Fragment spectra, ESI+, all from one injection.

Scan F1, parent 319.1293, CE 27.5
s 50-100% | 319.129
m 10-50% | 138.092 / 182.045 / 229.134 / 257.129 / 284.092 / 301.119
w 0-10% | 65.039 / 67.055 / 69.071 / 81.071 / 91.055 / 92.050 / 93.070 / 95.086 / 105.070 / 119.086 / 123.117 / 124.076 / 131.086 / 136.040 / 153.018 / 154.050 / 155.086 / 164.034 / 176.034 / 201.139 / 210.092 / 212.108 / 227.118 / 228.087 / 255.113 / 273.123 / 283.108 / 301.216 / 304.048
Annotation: Fragments: 301.119 C16H17N2O4+, 257.129 C15H17N2O2+, 229.134 C14H17N2O+. The ion is C16H19N2O5+.

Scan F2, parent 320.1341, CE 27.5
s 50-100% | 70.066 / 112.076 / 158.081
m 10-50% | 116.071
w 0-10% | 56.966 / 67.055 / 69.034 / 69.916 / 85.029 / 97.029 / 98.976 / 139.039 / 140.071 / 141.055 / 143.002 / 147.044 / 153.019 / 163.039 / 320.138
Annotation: Assigned ions: 158.081 C7H12NO3+, 112.076 C6H10NO+, 70.066 C4H8N+. Likely formula C13H21NO8 ([M+H]+, ion C13H22NO8+). Likely class: Carboxylic acids and derivatives.
Ranked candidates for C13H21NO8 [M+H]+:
CC(=O)N1CCCC1C(=O)OC1OC(CO)C(O)C(O)C1O (in silico) 16%
not listed 84%

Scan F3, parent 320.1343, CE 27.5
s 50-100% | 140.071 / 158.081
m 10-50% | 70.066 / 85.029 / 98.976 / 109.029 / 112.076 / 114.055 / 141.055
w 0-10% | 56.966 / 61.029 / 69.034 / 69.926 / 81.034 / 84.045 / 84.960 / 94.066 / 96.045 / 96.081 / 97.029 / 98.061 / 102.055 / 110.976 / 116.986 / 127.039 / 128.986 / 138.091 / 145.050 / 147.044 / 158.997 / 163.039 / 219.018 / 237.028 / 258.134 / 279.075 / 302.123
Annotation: Fragment formulas: 158.081 C7H12NO3+, 141.055 C7H9O3+, 140.071 C7H10NO2+, 109.029 C6H5O2+. The ion is C13H22NO8+.

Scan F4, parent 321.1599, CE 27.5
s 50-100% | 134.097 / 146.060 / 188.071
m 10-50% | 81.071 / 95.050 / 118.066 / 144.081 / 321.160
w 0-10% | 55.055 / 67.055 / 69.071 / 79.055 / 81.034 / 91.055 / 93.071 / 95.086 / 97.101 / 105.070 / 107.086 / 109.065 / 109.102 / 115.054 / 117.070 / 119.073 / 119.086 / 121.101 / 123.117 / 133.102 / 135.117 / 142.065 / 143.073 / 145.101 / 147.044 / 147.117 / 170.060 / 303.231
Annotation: Fragments: 188.071 C11H10NO2+, 146.060 C9H8NO+, 134.097 C9H12N+. The ion is C20H21N2O2+.

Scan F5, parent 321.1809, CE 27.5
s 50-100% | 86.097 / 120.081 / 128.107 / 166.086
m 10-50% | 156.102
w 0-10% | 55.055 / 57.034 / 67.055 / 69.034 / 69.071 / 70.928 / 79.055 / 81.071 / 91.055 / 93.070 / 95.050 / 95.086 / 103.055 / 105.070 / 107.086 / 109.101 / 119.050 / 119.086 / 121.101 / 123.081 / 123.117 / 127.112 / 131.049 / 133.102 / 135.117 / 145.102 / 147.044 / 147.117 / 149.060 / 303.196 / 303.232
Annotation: Peaks explained: 120.081 C8H10N+, 86.097 C5H12N+. Level 3: related to the [M+H]+ ion of 2-pentanamido-3-phenylpropanoic acid, CCCCC(=O)NC(Cc1ccccc1)C(=O)O, with +C3H5NO (+71.0371 Da). So [M+H]+ of C17H24N2O4. Treat the relationship as a lead only. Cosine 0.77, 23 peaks.

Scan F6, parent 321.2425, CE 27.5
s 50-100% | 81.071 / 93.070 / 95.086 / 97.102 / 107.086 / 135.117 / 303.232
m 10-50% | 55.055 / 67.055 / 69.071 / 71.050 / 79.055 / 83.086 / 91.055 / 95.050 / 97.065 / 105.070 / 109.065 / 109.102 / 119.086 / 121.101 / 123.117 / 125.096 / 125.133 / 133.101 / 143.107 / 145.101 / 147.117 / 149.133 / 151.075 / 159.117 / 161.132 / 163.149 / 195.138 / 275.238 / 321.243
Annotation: Main product ions: 303.232 C20H31O2+, 107.086 C8H11+, 97.102 C7H13+, 95.086 C7H11+, 93.070 C7H9+, 81.071 C6H9+. The ion is C20H33O3+.

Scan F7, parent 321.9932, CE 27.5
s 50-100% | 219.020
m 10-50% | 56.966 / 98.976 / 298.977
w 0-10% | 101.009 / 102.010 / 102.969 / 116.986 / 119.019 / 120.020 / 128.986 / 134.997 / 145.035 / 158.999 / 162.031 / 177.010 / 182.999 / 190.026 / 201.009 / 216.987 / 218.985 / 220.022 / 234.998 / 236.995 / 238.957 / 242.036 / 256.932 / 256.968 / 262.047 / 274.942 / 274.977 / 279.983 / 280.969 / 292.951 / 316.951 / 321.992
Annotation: No annotation.

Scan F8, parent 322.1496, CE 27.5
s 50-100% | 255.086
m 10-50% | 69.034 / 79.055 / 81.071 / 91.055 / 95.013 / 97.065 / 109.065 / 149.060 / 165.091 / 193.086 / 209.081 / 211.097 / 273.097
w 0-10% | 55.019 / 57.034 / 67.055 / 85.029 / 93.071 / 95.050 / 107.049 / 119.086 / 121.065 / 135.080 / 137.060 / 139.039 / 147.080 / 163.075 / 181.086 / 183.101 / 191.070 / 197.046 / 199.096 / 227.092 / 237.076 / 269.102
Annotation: Likely formula C13H20O8 ([M+NH4]+, ion C13H24NO8+).

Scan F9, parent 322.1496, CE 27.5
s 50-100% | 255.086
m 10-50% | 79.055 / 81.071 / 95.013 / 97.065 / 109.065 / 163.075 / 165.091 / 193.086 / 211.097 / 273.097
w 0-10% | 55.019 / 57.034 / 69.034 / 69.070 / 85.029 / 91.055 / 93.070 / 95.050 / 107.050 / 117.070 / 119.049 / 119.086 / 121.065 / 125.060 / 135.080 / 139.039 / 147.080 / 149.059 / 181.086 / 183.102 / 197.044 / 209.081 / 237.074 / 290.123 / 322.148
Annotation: Likely formula C13H20O8 ([M+NH4]+, ion C13H24NO8+).

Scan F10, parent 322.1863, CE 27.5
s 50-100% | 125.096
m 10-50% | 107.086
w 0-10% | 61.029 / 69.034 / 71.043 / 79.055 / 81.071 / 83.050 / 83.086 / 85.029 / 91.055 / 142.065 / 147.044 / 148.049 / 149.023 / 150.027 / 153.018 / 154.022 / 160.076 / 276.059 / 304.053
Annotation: Peaks explained: 125.096 C8H13O+, 107.086 C8H11+, 85.029 C4H5O2+. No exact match. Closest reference: 2-(hydroxymethyl)-6-(6-hydroxy-6-methyl-3-propan-2-ylcyclohex-3-en-1-yl)oxyoxane-3,4,5-triol, CC(C)C1=CCC(C)(O)C(OC2OC(CO)C(O)C(O)C2O)C1 ([M+NH4]+ 350.2173), shifted by -28.0313 (-C2H4). Likely C14H24O7, observed as [M+NH4]+. The formula is firmer than the structure. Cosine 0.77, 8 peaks.

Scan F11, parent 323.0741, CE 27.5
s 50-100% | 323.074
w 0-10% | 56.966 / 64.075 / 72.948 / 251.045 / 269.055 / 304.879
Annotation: No confident match or formula.

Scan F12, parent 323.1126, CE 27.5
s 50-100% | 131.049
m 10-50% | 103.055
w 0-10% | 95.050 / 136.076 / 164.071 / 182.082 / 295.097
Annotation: Peaks explained: 131.049 C9H7O+, 103.055 C8H7+. The ion is C16H19O7+.
Ranked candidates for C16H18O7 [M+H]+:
5-O-Cinnamoylquinic acid, O=C(C=Cc1ccccc1)OC1CC(O)(C(=O)O)CC(O)C1O (in silico) 12%
4-O-Cinnamoylquinic acid, O=C(C=Cc1ccccc1)OC1C(O)CC(O)(C(=O)O)CC1O 10%
not listed 78%

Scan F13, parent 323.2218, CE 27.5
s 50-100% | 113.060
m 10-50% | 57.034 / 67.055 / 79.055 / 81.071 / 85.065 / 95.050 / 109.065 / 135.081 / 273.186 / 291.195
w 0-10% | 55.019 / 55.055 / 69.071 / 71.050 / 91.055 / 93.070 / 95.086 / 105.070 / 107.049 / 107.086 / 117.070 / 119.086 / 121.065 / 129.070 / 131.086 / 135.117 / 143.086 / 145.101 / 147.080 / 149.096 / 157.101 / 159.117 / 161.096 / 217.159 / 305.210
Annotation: The ion is C19H31O4+.

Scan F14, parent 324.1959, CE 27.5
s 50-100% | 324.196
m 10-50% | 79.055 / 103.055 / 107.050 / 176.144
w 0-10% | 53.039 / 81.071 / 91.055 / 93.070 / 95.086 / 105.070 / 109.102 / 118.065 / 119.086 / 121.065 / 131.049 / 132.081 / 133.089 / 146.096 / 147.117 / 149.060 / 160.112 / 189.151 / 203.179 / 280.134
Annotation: The ion is C21H26NO2+.

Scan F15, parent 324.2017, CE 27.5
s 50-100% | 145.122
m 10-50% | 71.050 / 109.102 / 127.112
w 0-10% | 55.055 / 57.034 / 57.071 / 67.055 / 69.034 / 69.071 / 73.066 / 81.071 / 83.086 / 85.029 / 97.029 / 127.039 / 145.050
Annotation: Fragment formulas: 145.122 C8H17O2+, 127.112 C8H15O+, 109.102 C8H13+, 85.029 C4H5O2+, 71.050 C4H7O+. Likely formula C14H26O7 ([M+NH4]+, ion C14H30NO7+). Likely class: Fatty Acyls.
Ranked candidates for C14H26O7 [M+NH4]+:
CC(C)C(=O)CCCCOC1OC(CO)C(O)C(O)C1O 24%
CCCC(=O)CCCCOC1OC(CO)C(O)C(O)C1O 4%
not listed 72%

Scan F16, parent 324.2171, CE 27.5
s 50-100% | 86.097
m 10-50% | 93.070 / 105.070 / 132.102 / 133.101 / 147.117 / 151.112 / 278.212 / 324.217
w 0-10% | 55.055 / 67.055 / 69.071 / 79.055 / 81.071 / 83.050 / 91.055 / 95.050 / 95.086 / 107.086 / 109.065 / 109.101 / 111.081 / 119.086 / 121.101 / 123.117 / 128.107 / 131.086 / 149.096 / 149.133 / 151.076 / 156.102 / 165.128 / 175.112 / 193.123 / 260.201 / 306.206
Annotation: Main product ions: 151.112 C10H15O+, 86.097 C5H12N+. Putatively JA-L-Ile (C18H29NO4, [M+H]+): CCC=CCC1C(=O)CCC1CC(=O)NC(C(=O)O)C(C)CC A positional isomer or stereoisomer could give the same spectrum. Class: Organic acids and derivatives / Carboxylic acids and derivatives. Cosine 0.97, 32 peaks.

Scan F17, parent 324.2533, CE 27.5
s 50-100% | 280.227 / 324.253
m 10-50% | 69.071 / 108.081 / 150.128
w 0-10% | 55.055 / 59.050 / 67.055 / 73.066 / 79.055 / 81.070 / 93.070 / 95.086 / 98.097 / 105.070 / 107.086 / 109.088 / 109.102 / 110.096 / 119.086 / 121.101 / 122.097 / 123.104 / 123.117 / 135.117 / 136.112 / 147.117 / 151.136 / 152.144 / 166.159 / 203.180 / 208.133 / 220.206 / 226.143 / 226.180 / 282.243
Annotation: Peaks explained: 280.227 C17H30NO2+, 152.144 C10H18N+, 150.128 C10H16N+, 122.097 C8H12N+, 108.081 C7H10N+, 69.071 C5H9+. The ion is C19H34NO3+.

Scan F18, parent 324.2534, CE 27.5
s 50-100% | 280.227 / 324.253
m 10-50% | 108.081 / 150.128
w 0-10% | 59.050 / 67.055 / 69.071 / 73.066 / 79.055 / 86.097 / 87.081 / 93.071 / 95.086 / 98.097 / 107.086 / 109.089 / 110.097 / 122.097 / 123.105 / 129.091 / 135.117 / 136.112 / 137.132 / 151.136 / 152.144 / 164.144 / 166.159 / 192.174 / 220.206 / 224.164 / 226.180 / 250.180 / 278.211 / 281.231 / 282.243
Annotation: Peaks explained: 280.227 C17H30NO2+, 150.128 C10H16N+, 108.081 C7H10N+. The ion is C19H34NO3+.

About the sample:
Study organism: Biancaea decapetala
MS platform: Q Exactive
Project: Reference metabolome of Biancaea decapetala, several tissues, redundant spectra removed
